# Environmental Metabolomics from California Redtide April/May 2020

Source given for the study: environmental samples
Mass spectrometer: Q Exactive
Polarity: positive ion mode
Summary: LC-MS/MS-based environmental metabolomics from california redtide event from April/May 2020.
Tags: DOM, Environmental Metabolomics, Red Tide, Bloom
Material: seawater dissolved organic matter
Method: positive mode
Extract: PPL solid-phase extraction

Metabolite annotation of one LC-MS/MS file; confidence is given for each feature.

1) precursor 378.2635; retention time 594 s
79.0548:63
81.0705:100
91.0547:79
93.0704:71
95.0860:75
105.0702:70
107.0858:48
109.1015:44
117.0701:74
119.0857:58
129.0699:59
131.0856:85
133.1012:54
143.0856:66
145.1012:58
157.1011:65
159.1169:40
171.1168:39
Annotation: Ion formula C22H36NO4+; adduct and structure open. Confidence 1.00.
Peaks: 171.1168 C13H15+; 159.1169 C12H15+; 157.1011 C12H13+; 145.1012 C11H13+; 143.0856 C11H11+; 133.1012 C10H13+; 131.0856 C10H11+; 129.0699 C10H9+; 119.0857 C9H11+; 117.0701 C9H9+; 109.1015 C8H13+; 107.0858 C8H11+; 105.0702 C8H9+; 95.0860 C7H11+; 93.0704 C7H9+; 91.0547 C7H7+; 81.0705 C6H9+; 79.0548 C6H7+

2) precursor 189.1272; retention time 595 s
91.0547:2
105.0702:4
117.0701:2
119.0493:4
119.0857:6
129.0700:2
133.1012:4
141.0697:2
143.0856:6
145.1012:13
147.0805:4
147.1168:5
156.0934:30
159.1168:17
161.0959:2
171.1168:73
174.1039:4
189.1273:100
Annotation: Ion formula C13H17O+; adduct and structure open. Confidence 1.00.
Peaks: 189.1273 precursor; 171.1168 C13H15+ loss of H2O; 159.1168 C12H15+ loss of CH2O; 156.0934 C12H12+•; 147.1168 C11H15+ loss of C2H2O; 147.0805 C10H11O+ loss of C3H6; 145.1012 C11H13+ loss of C2H4O; 143.0856 C11H11+ loss of C2H6O; 133.1012 C10H13+ loss of C3H4O; 119.0857 C9H11+ loss of C4H6O; 119.0493 C8H7O+ loss of C5H10; 105.0702 C8H9+ loss of C5H8O

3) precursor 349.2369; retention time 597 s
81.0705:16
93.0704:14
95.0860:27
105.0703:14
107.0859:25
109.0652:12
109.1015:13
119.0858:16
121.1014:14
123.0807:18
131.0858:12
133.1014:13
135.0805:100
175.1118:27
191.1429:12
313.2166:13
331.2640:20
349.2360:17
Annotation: Ion C21H33O4+, likely [M+H]+ of C21H32O4; structure open. Confidence 0.77.
Peaks: 349.2360 precursor; 313.2166 C21H29O2+ loss of 2 H2O; 191.1429 C13H19O+; 175.1118 C12H15O+; 135.0805 C9H11O+; 133.1014 C10H13+; 131.0858 C10H11+; 123.0807 C8H11O+; 121.1014 C9H13+; 119.0858 C9H11+; 109.1015 C8H13+; 109.0652 C7H9O+; 107.0859 C8H11+; 105.0703 C8H9+; 95.0860 C7H11+; 93.0704 C7H9+; 81.0705 C6H9+

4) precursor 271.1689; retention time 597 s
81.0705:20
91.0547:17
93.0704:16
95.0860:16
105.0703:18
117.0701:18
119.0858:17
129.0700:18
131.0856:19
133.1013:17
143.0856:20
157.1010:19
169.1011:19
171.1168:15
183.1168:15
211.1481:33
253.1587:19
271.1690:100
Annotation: Ion formula C18H23O2+; adduct and structure open. Confidence 1.00.
Peaks: 271.1690 precursor; 253.1587 C18H21O+ loss of H2O; 211.1481 C16H19+ loss of C2H4O2; 183.1168 C14H15+ loss of C4H8O2; 171.1168 C13H15+; 169.1011 C13H13+; 157.1010 C12H13+; 143.0856 C11H11+; 133.1013 C10H13+; 131.0856 C10H11+; 129.0700 C10H9+; 119.0858 C9H11+; 117.0701 C9H9+; 105.0703 C8H9+; 95.0860 C7H11+; 93.0704 C7H9+; 91.0547 C7H7+; 81.0705 C6H9+

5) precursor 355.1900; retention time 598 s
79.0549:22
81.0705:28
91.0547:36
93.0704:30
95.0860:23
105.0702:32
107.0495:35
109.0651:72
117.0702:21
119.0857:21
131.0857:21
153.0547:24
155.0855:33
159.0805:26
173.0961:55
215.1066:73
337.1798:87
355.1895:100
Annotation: Ion formula C22H27O4+; adduct and structure open. Confidence 1.00.
Peaks: 355.1895 precursor; 337.1798 C22H25O3+ loss of H2O; 215.1066 C14H15O2+; 173.0961 C12H13O+; 159.0805 C11H11O+; 155.0855 C12H11+; 153.0547 C8H9O3+; 131.0857 C10H11+; 119.0857 C9H11+; 117.0702 C9H9+; 109.0651 C7H9O+; 107.0495 C7H7O+; 105.0702 C8H9+; 95.0860 C7H11+; 93.0704 C7H9+; 91.0547 C7H7+; 81.0705 C6H9+; 79.0549 C6H7+

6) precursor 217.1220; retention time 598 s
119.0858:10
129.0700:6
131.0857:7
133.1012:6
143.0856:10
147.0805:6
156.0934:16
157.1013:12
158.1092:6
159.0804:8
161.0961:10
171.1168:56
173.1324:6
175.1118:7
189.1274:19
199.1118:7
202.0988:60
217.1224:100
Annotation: Ion formula C14H17O2+; adduct and structure open. Confidence 0.99.
Peaks: 217.1224 precursor; 202.0988 C13H14O2+•; 199.1118 C14H15O+ loss of H2O; 189.1274 C13H17O+ loss of CO; 175.1118 C12H15O+ loss of C2H2O; 173.1324 C13H17+ loss of CO2; 171.1168 C13H15+ loss of CH2O2; 161.0961 C11H13O+ loss of C3H4O; 159.0804 C11H11O+ loss of C3H6O; 158.1092 C12H14+•; 157.1013 C12H13+ loss of C2H4O2; 156.0934 C12H12+•; 147.0805 C10H11O+ loss of C4H6O; 143.0856 C11H11+ loss of C3H6O2; 133.1012 C10H13+ loss of C4H4O2; 131.0857 C10H11+ loss of C4H6O2; 129.0700 C10H9+ loss of C4H8O2; 119.0858 C9H11+ loss of C5H6O2

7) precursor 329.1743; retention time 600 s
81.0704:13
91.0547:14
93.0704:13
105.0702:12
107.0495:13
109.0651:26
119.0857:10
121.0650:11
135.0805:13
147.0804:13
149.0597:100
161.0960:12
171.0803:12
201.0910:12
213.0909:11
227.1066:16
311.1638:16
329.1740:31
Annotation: Ion formula C20H25O4+; adduct and structure open. Confidence 1.00.
Peaks: 329.1740 precursor; 311.1638 C20H23O3+ loss of H2O; 227.1066 C15H15O2+; 213.0909 C14H13O2+; 201.0910 C13H13O2+; 171.0803 C12H11O+; 161.0960 C11H13O+; 149.0597 C9H9O2+; 147.0804 C10H11O+; 135.0805 C9H11O+; 121.0650 C8H9O+; 119.0857 C9H11+; 109.0651 C7H9O+; 107.0495 C7H7O+; 105.0702 C8H9+; 93.0704 C7H9+; 91.0547 C7H7+; 81.0704 C6H9+

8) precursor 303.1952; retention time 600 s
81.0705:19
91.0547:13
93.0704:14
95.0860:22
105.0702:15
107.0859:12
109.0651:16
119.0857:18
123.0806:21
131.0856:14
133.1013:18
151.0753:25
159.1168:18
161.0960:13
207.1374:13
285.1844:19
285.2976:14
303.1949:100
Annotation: Ion formula C19H27O3+; adduct and structure open. Confidence 1.00.
Peaks: 303.1949 precursor; 285.1844 C19H25O2+ loss of H2O; 207.1374 C13H19O2+ loss of C6H8O; 161.0960 C11H13O+; 159.1168 C12H15+; 151.0753 C9H11O2+; 133.1013 C10H13+; 131.0856 C10H11+; 123.0806 C8H11O+; 119.0857 C9H11+; 109.0651 C7H9O+; 107.0859 C8H11+; 105.0702 C8H9+; 95.0860 C7H11+; 93.0704 C7H9+; 91.0547 C7H7+; 81.0705 C6H9+

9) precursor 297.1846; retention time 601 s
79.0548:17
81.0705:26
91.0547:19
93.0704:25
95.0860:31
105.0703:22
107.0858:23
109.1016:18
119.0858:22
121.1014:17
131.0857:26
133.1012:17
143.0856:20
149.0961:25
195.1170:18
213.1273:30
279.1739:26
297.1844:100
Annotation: Ion formula C20H25O2+; adduct and structure open. Confidence 1.00.
Peaks: 297.1844 precursor; 279.1739 C20H23O+ loss of H2O; 213.1273 C15H17O+ loss of C5H8O; 195.1170 C15H15+; 149.0961 C10H13O+; 143.0856 C11H11+; 133.1012 C10H13+; 131.0857 C10H11+; 121.1014 C9H13+; 119.0858 C9H11+; 109.1016 C8H13+; 107.0858 C8H11+; 105.0703 C8H9+; 95.0860 C7H11+; 93.0704 C7H9+; 91.0547 C7H7+; 81.0705 C6H9+; 79.0548 C6H7+

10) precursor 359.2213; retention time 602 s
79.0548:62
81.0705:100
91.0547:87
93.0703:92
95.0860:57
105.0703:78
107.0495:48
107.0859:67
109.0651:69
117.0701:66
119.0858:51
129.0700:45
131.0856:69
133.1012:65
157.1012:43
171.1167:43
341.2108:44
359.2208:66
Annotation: Ion C22H31O4+, likely [M+H]+ of C22H30O4; structure open. Confidence 0.95.
Candidates for C22H30O4 [M+H]+, with the chance of each: Canrenoic acid, CC12CCC(=O)C=C1C=CC1C2CCC2(C)C1CCC2(O)CCC(=O)O 0.24; 13-epi-13-J4-NeuroP, CCC1C(=O)C=CC1C=CC(O)CC=CCC=CCC=CCCC(=O)O 0.04; none of these 0.72
Peaks: 359.2208 precursor; 341.2108 C22H29O3+ loss of H2O; 171.1167 C13H15+; 157.1012 C12H13+; 133.1012 C10H13+; 131.0856 C10H11+; 129.0700 C10H9+; 119.0858 C9H11+; 117.0701 C9H9+; 109.0651 C7H9O+; 107.0859 C8H11+; 107.0495 C7H7O+; 105.0703 C8H9+; 95.0860 C7H11+; 93.0703 C7H9+; 91.0547 C7H7+; 81.0705 C6H9+; 79.0548 C6H7+

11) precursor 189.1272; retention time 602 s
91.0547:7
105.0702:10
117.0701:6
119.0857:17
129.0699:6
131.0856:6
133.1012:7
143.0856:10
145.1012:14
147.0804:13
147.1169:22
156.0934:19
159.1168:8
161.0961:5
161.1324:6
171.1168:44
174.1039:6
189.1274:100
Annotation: Ion formula C13H17O+; adduct and structure open. Confidence 1.00.
Peaks: 189.1274 precursor; 174.1039 C12H14O+•; 171.1168 C13H15+ loss of H2O; 161.1324 C12H17+ loss of CO; 161.0961 C11H13O+ loss of C2H4; 159.1168 C12H15+ loss of CH2O; 156.0934 C12H12+•; 147.1169 C11H15+ loss of C2H2O; 147.0804 C10H11O+ loss of C3H6; 145.1012 C11H13+ loss of C2H4O; 143.0856 C11H11+ loss of C2H6O; 133.1012 C10H13+ loss of C3H4O; 131.0856 C10H11+ loss of C3H6O; 129.0699 C10H9+ loss of C3H8O; 119.0857 C9H11+ loss of C4H6O; 117.0701 C9H9+ loss of C4H8O; 105.0702 C8H9+ loss of C5H8O; 91.0547 C7H7+ loss of C6H10O

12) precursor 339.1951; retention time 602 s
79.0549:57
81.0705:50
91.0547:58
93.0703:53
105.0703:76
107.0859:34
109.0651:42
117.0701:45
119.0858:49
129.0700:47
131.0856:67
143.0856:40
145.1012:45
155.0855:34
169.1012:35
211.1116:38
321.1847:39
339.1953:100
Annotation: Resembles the [M+H]+ spectrum of Gestoden (C#CC1(O)C=CC2C3CC=C4CC(=O)CCC4C3CCC21CC, m/z 311.2006); the precursor differs by +CO. So [M+H]+ of C22H26O3. The formula is firmer than the structure.
Peaks: 339.1953 precursor; 321.1847 C22H25O2+ loss of H2O; 211.1116 C15H15O+; 169.1012 C13H13+; 155.0855 C12H11+; 145.1012 C11H13+; 143.0856 C11H11+; 131.0856 C10H11+; 129.0700 C10H9+; 119.0858 C9H11+; 117.0701 C9H9+; 109.0651 C7H9O+; 107.0859 C8H11+; 105.0703 C8H9+; 93.0703 C7H9+; 91.0547 C7H7+; 81.0705 C6H9+; 79.0549 C6H7+

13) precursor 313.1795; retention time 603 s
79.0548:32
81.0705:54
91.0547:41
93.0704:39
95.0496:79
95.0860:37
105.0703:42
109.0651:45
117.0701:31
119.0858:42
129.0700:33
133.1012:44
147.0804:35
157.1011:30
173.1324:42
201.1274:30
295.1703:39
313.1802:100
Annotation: Ion formula C20H25O3+; adduct and structure open. Confidence 1.00.
Peaks: 313.1802 precursor; 295.1703 C20H23O2+ loss of H2O; 201.1274 C14H17O+; 173.1324 C13H17+; 157.1011 C12H13+; 147.0804 C10H11O+; 133.1012 C10H13+; 129.0700 C10H9+; 119.0858 C9H11+; 117.0701 C9H9+; 109.0651 C7H9O+; 105.0703 C8H9+; 95.0860 C7H11+; 95.0496 C6H7O+; 93.0704 C7H9+; 91.0547 C7H7+; 81.0705 C6H9+; 79.0548 C6H7+

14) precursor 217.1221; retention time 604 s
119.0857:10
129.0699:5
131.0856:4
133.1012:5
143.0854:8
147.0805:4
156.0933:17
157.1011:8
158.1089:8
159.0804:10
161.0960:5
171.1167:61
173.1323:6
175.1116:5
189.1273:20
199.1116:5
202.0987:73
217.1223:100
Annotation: Ion formula C14H17O2+; adduct and structure open. Confidence 0.99.
Peaks: 217.1223 precursor; 202.0987 C13H14O2+•; 199.1116 C14H15O+ loss of H2O; 189.1273 C13H17O+ loss of CO; 175.1116 C12H15O+ loss of C2H2O; 173.1323 C13H17+ loss of CO2; 171.1167 C13H15+ loss of CH2O2; 161.0960 C11H13O+ loss of C3H4O; 159.0804 C11H11O+ loss of C3H6O; 158.1089 C12H14+•; 157.1011 C12H13+ loss of C2H4O2; 156.0933 C12H12+•; 147.0805 C10H11O+ loss of C4H6O; 143.0854 C11H11+ loss of C3H6O2; 133.1012 C10H13+ loss of C4H4O2; 131.0856 C10H11+ loss of C4H6O2; 129.0699 C10H9+ loss of C4H8O2; 119.0857 C9H11+ loss of C5H6O2

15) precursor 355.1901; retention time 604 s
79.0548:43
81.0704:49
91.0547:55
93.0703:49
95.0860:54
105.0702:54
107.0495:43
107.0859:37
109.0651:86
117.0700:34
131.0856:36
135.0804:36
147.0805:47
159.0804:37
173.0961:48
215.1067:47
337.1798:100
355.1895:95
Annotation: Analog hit: Gestodene | C#CC1(O)C=CC2C3CCC4=CC(=O)CCC4C3CCC21CC | [M+H]+ | delta +43.9898 | +CO2. Likely C22H26O4, observed as [M+H]+. Treat the relationship as a lead only.
Peaks: 355.1895 precursor; 215.1067 C14H15O2+; 173.0961 C12H13O+; 159.0804 C11H11O+; 147.0805 C10H11O+; 135.0804 C9H11O+; 131.0856 C10H11+; 117.0700 C9H9+; 109.0651 C7H9O+; 107.0859 C8H11+; 107.0495 C7H7O+; 105.0702 C8H9+; 95.0860 C7H11+; 93.0703 C7H9+; 91.0547 C7H7+; 81.0704 C6H9+; 79.0548 C6H7+

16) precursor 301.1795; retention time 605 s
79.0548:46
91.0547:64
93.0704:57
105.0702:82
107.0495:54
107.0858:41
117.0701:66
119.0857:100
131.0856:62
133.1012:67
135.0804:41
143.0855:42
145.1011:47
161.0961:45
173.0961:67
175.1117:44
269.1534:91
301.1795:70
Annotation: Ion formula C19H25O3+; adduct and structure open. Confidence 1.00.
Peaks: 301.1795 precursor; 269.1534 C18H21O2+ loss of CH4O; 175.1117 C12H15O+; 173.0961 C12H13O+; 161.0961 C11H13O+; 145.1011 C11H13+; 143.0855 C11H11+; 135.0804 C9H11O+; 133.1012 C10H13+; 131.0856 C10H11+; 119.0857 C9H11+; 117.0701 C9H9+; 107.0858 C8H11+; 107.0495 C7H7O+; 105.0702 C8H9+; 93.0704 C7H9+; 91.0547 C7H7+; 79.0548 C6H7+

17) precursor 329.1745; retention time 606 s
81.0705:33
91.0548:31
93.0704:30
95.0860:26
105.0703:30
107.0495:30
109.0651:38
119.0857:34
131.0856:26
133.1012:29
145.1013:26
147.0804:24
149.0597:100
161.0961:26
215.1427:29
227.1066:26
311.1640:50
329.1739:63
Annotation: Ion formula C20H25O4+; adduct and structure open. Confidence 1.00.
Peaks: 329.1739 precursor; 311.1640 C20H23O3+ loss of H2O; 227.1066 C15H15O2+; 215.1427 C15H19O+; 161.0961 C11H13O+; 149.0597 C9H9O2+; 147.0804 C10H11O+; 145.1013 C11H13+; 133.1012 C10H13+; 131.0856 C10H11+; 119.0857 C9H11+; 109.0651 C7H9O+; 107.0495 C7H7O+; 105.0703 C8H9+; 95.0860 C7H11+; 93.0704 C7H9+; 91.0548 C7H7+; 81.0705 C6H9+

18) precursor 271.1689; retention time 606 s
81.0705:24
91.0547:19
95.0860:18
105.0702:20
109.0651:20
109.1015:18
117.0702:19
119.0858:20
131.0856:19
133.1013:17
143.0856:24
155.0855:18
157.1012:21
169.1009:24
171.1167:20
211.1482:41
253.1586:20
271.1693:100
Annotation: Ion formula C18H23O2+; adduct and structure open. Confidence 1.00.
Peaks: 271.1693 precursor; 253.1586 C18H21O+ loss of H2O; 211.1482 C16H19+ loss of C2H4O2; 171.1167 C13H15+; 169.1009 C13H13+; 157.1012 C12H13+; 155.0855 C12H11+; 143.0856 C11H11+; 133.1013 C10H13+; 131.0856 C10H11+; 119.0858 C9H11+; 117.0702 C9H9+; 109.1015 C8H13+; 109.0651 C7H9O+; 105.0702 C8H9+; 95.0860 C7H11+; 91.0547 C7H7+; 81.0705 C6H9+

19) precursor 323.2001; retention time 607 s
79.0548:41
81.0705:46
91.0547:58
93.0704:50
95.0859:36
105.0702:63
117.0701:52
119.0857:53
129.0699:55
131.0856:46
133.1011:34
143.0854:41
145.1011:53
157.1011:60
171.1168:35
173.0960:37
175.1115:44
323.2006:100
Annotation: Ion formula C22H27O2+; adduct and structure open. Confidence 0.99.
Peaks: 323.2006 precursor; 175.1115 C12H15O+; 173.0960 C12H13O+; 171.1168 C13H15+; 157.1011 C12H13+; 145.1011 C11H13+; 143.0854 C11H11+; 133.1011 C10H13+; 131.0856 C10H11+; 129.0699 C10H9+; 119.0857 C9H11+; 117.0701 C9H9+; 105.0702 C8H9+; 95.0859 C7H11+; 93.0704 C7H9+; 91.0547 C7H7+; 81.0705 C6H9+; 79.0548 C6H7+

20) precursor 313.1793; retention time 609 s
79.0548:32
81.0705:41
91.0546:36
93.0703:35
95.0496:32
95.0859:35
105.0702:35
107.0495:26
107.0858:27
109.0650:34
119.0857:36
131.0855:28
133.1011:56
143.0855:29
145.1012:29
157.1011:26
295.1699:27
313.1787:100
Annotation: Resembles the [M+H]+ spectrum of 9-hydroxy-1,4a-dimethyl-7-propan-2-yl-2,3,4,9,10,10a-hexahydrophenanthrene-1-carboxylic acid (CC(C)c1ccc2c(c1)C(O)CC1C(C)(C(=O)O)CCCC21C, m/z 317.2111); the precursor differs by -H4. That gives C20H24O3 ([M+H]+). Suggests four fewer hydrogens (two more double bonds or rings). The scaffold is a hypothesis.
Peaks: 313.1787 precursor; 157.1011 C12H13+; 145.1012 C11H13+; 143.0855 C11H11+; 133.1011 C10H13+; 131.0855 C10H11+; 119.0857 C9H11+; 107.0858 C8H11+; 105.0702 C8H9+; 95.0859 C7H11+; 95.0496 C6H7O+; 93.0703 C7H9+; 91.0546 C7H7+; 81.0705 C6H9+; 79.0548 C6H7+
